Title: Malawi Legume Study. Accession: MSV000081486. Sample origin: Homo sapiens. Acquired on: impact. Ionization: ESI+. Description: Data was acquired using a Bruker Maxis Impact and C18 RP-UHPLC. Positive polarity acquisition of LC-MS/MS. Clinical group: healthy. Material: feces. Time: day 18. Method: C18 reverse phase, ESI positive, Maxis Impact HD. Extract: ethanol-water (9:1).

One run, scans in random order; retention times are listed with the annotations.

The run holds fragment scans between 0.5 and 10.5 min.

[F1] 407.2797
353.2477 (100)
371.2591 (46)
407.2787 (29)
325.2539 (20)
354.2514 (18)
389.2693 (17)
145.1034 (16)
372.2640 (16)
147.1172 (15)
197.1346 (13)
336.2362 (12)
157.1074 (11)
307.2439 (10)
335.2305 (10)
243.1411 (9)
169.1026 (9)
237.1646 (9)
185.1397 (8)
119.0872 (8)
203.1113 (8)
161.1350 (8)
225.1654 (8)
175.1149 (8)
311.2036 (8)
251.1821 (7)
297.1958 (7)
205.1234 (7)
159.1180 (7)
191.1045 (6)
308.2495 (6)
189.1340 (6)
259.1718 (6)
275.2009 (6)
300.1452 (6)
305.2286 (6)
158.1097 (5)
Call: Composition C24H39O5+; not identified further. Likely class: Steroids and steroid derivatives. tR 3.6 min.
Fragment ions: m/z 407.2787 C24H39O5+ precursor | m/z 389.2693 C24H37O4+ loss of H2O | m/z 371.2591 C24H35O3+ loss of 2 H2O | m/z 353.2477 C24H33O2+ loss of 3 H2O | m/z 325.2539 C23H33O+ loss of CH6O4 | m/z 307.2439 C23H31+ loss of CH8O5 | m/z 305.2286 C23H29+ loss of CH10O5 | m/z 275.2009 C18H27O2+ loss of C6H12O3 | m/z 205.1234 C13H17O2+ | m/z 169.1026 C13H13+ | m/z 159.1180 C12H15+ | m/z 147.1172 C11H15+

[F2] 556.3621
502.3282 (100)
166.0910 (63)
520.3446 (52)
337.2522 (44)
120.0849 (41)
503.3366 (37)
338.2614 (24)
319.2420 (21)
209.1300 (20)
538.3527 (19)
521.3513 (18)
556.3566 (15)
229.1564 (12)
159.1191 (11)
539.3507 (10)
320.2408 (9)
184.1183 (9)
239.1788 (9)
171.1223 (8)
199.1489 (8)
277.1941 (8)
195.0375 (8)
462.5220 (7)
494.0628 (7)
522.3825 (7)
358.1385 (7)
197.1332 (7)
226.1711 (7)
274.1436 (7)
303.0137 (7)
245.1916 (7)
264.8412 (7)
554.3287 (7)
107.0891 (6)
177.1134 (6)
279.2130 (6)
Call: [M+H]+ of C33H49NO6: Phe-CA, CC(CCC(=O)NC(Cc1ccccc1)C(=O)O)C1CCC2C3C(O)CC4CC(O)CCC4(C)C3CC(O)C12C, or an isomer much like it. Likely class: Steroids and steroid derivatives. tR 4.9 min.
Structure candidates for C33H49NO6 [M+H]+, most likely first: Phe-CA, CC(CCC(=O)NC(Cc1ccccc1)C(=O)O)C1CCC2C3C(O)CC4CC(O)CCC4(C)C3CC(O)C12C, p=0.42 | not listed, p=0.58
Fragment ions: m/z 538.3527 C33H48NO5+ loss of H2O | m/z 520.3446 C33H46NO4+ loss of 2 H2O | m/z 503.3366 C30H47O6+ loss of C3H3N | m/z 337.2522 C24H33O+ | m/z 320.2408 C16H34NO5+ | m/z 319.2420 C24H31+ | m/z 279.2130 C21H27+ | m/z 277.1941 C21H25+ | m/z 274.1436 C16H20NO3+ | m/z 245.1916 C17H25O+ | m/z 239.1788 C18H23+ | m/z 199.1489 C15H19+ | m/z 197.1332 C15H17+

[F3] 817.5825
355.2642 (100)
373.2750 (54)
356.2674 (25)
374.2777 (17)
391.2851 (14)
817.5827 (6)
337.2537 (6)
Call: Composition C48H81O10+; not identified further. Likely class: Steroids and steroid derivatives. tR 3.9 min.
Structure candidates for C24H40O5 [2M+H]+, most likely first: cholic acid, CC(CCC(=O)O)C1CCC2C3C(O)CC4CC(O)CCC4(C)C3CC(O)C12C, p=0.30 | not listed, p=0.70
Fragment ions: m/z 817.5827 C48H81O10+ precursor | m/z 391.2851 C24H39O4+ | m/z 373.2750 C24H37O3+ | m/z 355.2642 C24H35O2+ | m/z 337.2537 C24H33O+

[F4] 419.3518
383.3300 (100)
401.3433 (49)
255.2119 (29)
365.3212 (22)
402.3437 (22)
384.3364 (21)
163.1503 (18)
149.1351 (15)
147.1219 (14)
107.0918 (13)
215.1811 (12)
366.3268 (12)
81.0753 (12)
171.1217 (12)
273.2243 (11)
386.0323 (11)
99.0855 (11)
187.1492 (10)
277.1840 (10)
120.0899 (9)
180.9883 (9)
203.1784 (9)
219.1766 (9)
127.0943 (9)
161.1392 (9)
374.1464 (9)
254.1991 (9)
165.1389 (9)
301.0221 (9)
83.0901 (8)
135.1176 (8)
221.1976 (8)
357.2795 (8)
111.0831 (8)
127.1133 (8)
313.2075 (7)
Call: Composition C27H47O3+; not identified further. Likely class: Steroids and steroid derivatives. tR 5.2 min.
Structure candidates for C27H46O3 [M+H]+, most likely first: 20,22-dihydroxycholesterol, CC(C)CCC(O)C(C)(O)C1CCC2C3CC=C4CC(O)CCC4(C)C3CCC21C, p=0.25 | CC(CCCC(C)(C)O)C1CCC2C(=CC=C3CC(O)C(C)C(O)C3)CCCC21C, p=0.16 | CC(CCCC(C)(C)O)C1CCC2C(=CC=C3CC(O)CC(O)C3C)CCCC21C, p=0.08 | not listed, p=0.51
Fragment ions: m/z 401.3433 C27H45O2+ loss of H2O | m/z 383.3300 C27H43O+ loss of 2 H2O | m/z 365.3212 C27H41+ loss of 3 H2O | m/z 357.2795 C24H37O2+ loss of C3H10O | m/z 215.1811 C16H23+ | m/z 203.1784 C15H23+ | m/z 187.1492 C14H19+ | m/z 135.1176 C10H15+

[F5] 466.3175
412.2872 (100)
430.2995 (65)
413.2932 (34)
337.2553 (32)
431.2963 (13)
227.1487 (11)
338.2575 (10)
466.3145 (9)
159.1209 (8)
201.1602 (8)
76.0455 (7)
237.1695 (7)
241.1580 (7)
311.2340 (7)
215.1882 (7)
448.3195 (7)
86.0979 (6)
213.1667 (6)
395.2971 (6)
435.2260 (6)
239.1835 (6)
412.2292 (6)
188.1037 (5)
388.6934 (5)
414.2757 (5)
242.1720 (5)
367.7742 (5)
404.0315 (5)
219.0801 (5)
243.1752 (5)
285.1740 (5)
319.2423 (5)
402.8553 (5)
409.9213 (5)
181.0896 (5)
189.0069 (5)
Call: Composition C26H44NO6+; not identified further. Likely class: Steroids and steroid derivatives. tR 3.6 min.
Structure candidates for C26H43NO6 [M+H]+, most likely first: glycocholic acid, CC(CCC(=O)NCC(=O)O)C1CCC2C3C(O)CC4CC(O)CCC4(C)C3CC(O)C12C, p=0.10 | glycohyocholic acid, CC(CCC(=O)NCC(=O)O)C1CCC2C3C(O)C(O)C4CC(O)CCC4(C)C3CCC12C, p=0.06 | CC(CCC(=O)NCC(=O)O)C1CCC2C3(O)CCC4CC(O)CCC4(C)C3CC(O)C12C, p=0.05 | CC(CCC(=O)NCC(=O)O)C1CCC2C3CC(O)C4(O)CC(O)CCC4(C)C3CCC12C, p=0.03 | not listed, p=0.76
Fragment ions: m/z 466.3145 C26H44NO6+ precursor | m/z 412.2872 C26H38NO3+ loss of 3 H2O | m/z 337.2553 C24H33O+ loss of C2H11NO5 | m/z 319.2423 C24H31+ loss of C2H13NO6 | m/z 243.1752 C17H23O+ | m/z 241.1580 C17H21O+ | m/z 237.1695 C11H25O5+ | m/z 219.0801 C16H11O+

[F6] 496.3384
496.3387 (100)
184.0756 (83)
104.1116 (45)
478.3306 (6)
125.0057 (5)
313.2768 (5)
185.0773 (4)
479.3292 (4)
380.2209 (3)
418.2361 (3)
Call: Composition C24H51NO7P+; not identified further. Likely class: Glycerophospholipids. tR 6.1 min.
Fragment ions: m/z 496.3387 C24H51NO7P+ precursor | m/z 478.3306 C24H49NO6P+ loss of H2O | m/z 380.2209 C17H35NO6P+ loss of C7H16O | m/z 184.0756 C12H10NO+

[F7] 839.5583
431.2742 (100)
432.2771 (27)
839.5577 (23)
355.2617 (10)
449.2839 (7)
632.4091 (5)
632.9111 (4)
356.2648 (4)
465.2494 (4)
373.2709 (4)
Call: Composition C48H80NaO10+; not identified further. Likely class: Steroids and steroid derivatives. tR 4.5 min.

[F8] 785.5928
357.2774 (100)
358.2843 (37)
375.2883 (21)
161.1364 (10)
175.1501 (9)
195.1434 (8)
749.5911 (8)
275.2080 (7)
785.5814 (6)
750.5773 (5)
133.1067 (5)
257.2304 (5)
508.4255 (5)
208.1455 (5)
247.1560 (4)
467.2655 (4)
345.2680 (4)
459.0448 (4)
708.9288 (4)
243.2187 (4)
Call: Composition C48H81O8+; not identified further. tR 5.2 min.
Fragment ions: m/z 467.2655 C25H39O8+ | m/z 375.2883 C24H39O3+ | m/z 357.2774 C24H37O2+ | m/z 247.1560 C12H23O5+

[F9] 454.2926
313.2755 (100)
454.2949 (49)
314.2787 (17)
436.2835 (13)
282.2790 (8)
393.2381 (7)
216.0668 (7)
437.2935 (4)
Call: lysophosphatidylethanolamine; LPE 16:0; C21H44NO7P; [M+H]+. tR 5.9 min.
Fragment ions: m/z 454.2949 C21H45NO7P+ precursor | m/z 436.2835 C21H43NO6P+ loss of H2O | m/z 393.2381 C19H38O6P+ loss of C2H7NO | m/z 313.2755 C19H37O3+ loss of C2H8NO4P | m/z 282.2790 C18H36NO+ loss of C3H9O6P

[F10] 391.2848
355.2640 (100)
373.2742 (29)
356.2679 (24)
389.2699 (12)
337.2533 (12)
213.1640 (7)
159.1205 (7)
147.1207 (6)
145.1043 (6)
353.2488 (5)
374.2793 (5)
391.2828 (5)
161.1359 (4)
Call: Composition C24H39O4+; not identified further. Likely class: Steroids and steroid derivatives. tR 3.9 min.
Fragment ions: m/z 391.2828 C24H39O4+ precursor | m/z 373.2742 C24H37O3+ loss of H2O | m/z 355.2640 C24H35O2+ loss of 2 H2O | m/z 337.2533 C24H33O+ loss of 3 H2O | m/z 213.1640 C16H21+ loss of C8H18O4

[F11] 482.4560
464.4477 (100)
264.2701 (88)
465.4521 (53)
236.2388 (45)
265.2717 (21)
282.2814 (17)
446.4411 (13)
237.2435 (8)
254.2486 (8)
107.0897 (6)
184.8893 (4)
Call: Lipid: Cer 30:1;O2 (C30H59NO3, [M+H]+). Sum composition; the individual chains are not resolved. tR 8.7 min.
Fragment ions: m/z 464.4477 C30H58NO2+ loss of H2O | m/z 282.2814 C18H36NO+ | m/z 264.2701 C18H34N+ | m/z 254.2486 C16H32NO+ | m/z 236.2388 C16H30N+

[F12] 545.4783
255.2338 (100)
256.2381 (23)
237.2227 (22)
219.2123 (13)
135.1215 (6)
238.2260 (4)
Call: Composition C32H65O6+; not identified further. Likely class: Fatty Acyls. tR 5.7 min.
Fragment ions: m/z 255.2338 C16H31O2+ | m/z 237.2227 C16H29O+ | m/z 219.2123 C16H27+

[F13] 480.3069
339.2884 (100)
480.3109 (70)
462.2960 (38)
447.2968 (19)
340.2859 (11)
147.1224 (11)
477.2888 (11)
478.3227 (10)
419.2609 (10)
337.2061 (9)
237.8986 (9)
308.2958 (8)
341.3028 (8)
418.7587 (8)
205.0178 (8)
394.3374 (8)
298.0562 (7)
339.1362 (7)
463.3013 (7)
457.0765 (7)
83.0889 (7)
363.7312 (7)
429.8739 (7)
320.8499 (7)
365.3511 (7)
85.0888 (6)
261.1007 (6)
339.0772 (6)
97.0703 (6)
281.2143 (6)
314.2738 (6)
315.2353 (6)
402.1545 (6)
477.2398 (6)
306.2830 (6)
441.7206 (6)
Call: [M+H]+ of LPE 18:1, C23H46NO7P (rule-based lipid annotation). The chain is known only by its carbons and double bonds. tR 6.1 min.
Fragment ions: m/z 480.3109 C23H47NO7P+ precursor | m/z 462.2960 C23H45NO6P+ loss of H2O | m/z 341.3028 C21H41O3+ loss of C2H6NO4P | m/z 340.2859 C20H38NO3+ loss of C3H9O4P | m/z 339.2884 C21H39O3+ loss of C2H8NO4P | m/z 308.2958 C20H38NO+ loss of C3H9O6P

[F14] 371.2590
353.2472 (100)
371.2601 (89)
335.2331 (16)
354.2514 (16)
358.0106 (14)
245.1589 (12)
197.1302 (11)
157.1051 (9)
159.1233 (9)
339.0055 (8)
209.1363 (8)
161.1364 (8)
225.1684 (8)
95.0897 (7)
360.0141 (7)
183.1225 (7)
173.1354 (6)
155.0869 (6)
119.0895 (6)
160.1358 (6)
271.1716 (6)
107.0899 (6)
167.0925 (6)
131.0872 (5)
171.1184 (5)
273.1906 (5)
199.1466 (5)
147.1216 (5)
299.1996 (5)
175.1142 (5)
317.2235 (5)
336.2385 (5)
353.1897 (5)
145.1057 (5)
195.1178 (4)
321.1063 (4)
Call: Composition C24H35O3+; not identified further. tR 3.6 min.
Fragment ions: m/z 371.2601 C24H35O3+ precursor | m/z 353.2472 C24H33O2+ loss of H2O | m/z 299.1996 C20H27O2+ loss of C4H8O | m/z 271.1716 C18H23O2+ loss of C6H12O | m/z 199.1466 C15H19+ loss of C9H16O3 | m/z 195.1178 C15H15+ loss of C9H20O3 | m/z 171.1184 C13H15+ | m/z 155.0869 C12H11+

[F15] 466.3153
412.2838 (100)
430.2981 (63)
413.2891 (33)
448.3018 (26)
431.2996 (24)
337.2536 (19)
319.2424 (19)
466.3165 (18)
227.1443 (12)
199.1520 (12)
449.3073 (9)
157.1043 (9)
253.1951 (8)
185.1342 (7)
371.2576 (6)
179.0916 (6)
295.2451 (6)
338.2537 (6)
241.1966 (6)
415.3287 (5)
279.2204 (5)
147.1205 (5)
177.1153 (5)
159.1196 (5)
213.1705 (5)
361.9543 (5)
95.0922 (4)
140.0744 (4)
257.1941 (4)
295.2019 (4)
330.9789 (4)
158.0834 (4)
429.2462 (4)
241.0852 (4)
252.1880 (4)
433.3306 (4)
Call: Level 3: C26H43NO6 | [M+H]+ | glycocholic acid or isomer | CC(CCC(=O)NCC(=O)O)C1CCC2C3C(O)CC4CC(O)CCC4(C)C3CC(O)C12C. Belongs to Steroids and steroid derivatives. tR 4.2 min.
Fragment ions: m/z 466.3165 C26H44NO6+ precursor | m/z 430.2981 C26H40NO4+ loss of 2 H2O | m/z 412.2838 C26H38NO3+ loss of 3 H2O | m/z 338.2537 C16H36NO6+ loss of C10H8 | m/z 337.2536 C24H33O+ loss of C2H11NO5 | m/z 319.2424 C24H31+ loss of C2H13NO6 | m/z 241.1966 C18H25+ | m/z 227.1443 C16H19O+ | m/z 185.1342 C14H17+

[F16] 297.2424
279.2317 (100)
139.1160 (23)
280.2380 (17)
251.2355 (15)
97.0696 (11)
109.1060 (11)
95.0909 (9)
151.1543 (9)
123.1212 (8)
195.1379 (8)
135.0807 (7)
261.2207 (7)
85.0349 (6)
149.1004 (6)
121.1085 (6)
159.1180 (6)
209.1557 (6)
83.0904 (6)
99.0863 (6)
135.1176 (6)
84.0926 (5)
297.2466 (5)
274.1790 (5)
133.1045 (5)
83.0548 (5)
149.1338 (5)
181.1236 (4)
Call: Composition C18H33O3+; not identified further. tR 6.2 min.
Fragment ions: m/z 279.2317 C18H31O2+ loss of H2O | m/z 261.2207 C18H29O+ loss of 2 H2O | m/z 251.2355 C17H31O+ loss of CH2O2 | m/z 195.1379 C12H19O2+ loss of C6H14O | m/z 181.1236 C11H17O2+ loss of C7H16O | m/z 159.1180 C12H15+ loss of C6H18O3 | m/z 149.1338 C11H17+ loss of C7H16O3 | m/z 135.1176 C10H15+ loss of C8H18O3 | m/z 135.0807 C9H11O+ loss of C9H22O2
